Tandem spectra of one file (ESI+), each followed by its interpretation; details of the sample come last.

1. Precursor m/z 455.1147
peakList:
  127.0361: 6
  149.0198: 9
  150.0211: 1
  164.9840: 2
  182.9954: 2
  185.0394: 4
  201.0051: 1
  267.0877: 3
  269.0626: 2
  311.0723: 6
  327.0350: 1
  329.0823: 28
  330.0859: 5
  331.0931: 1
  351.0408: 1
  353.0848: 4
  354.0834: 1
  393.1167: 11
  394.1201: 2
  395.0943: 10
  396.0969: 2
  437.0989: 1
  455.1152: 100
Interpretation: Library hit: Licoagroside B; C18H24O12; [M+Na]+; Cc1occc(=O)c1OC1OC(COC(=O)CC(C)(O)CC(=O)O)C(O)C(O)C1O. Regioisomers cannot be ruled out by MS2. Belongs to Lipids and lipid-like molecules / Saccharolipids. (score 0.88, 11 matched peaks). Elutes at 185 s.
Peak formulas, by exact mass: m/z 149.0198 C6H6NaO3+; m/z 185.0394 C6H10NaO5+; m/z 393.1167 C17H22NaO9+ loss of CH2O3; m/z 455.1152 precursor

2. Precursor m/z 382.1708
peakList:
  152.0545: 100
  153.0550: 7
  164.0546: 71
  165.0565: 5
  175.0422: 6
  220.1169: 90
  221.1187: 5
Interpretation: Ion C16H24N5O6+, likely [M+H]+ of C16H23N5O6; structure open. Elutes at 199 s.
Peak formulas, by exact mass: m/z 220.1169 C10H14N5O+ loss of C6H10O5

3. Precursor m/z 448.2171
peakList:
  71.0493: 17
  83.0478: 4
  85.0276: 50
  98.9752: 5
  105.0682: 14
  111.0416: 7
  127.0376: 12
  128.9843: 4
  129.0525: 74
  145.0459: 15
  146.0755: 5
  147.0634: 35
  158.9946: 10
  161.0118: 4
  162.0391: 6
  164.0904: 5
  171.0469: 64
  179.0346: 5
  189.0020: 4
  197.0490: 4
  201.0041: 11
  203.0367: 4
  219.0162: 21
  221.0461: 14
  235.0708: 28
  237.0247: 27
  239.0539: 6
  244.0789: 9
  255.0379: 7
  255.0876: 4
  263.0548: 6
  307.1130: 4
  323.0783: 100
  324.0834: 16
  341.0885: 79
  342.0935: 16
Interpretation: Composition C20H34NO10+; not identified further. Elutes at 216 s.
Peak formulas, by exact mass: m/z 71.0493 C4H7O+; m/z 83.0478 C5H7O+; m/z 85.0276 C4H5O2+; m/z 105.0682 C8H9+; m/z 111.0416 C6H7O2+; m/z 127.0376 C6H7O3+; m/z 129.0525 C6H9O3+; m/z 147.0634 C6H11O4+; m/z 162.0391 C5H8NO5+; m/z 164.0904 C6H14NO4+; m/z 171.0469 C4H11O7+; m/z 189.0020 C6H5O7+; m/z 203.0367 C4H11O9+; m/z 235.0708 C16H11O2+; m/z 239.0539 C11H11O6+; m/z 244.0789 C10H14NO6+

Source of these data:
Source given for the study: food metagenome
Instrument: maXis
Study design: A survey of commercially available and homemade beverages (beer, wine, spirits, coffee, tea, milk, juices, soda, kombucha) profiled by untargeted LC-MS/MS for a global foodomics reference. Samples are different beverage types without designed replicates or interventions.
Sample metadata: extract: ethanol extraction; method: C18 RP-UHPLC, positive mode, Bruker maXis Impact; beverage category: fleshy fruit; material: the power of 7 juice blend
Title: GFOP beverage
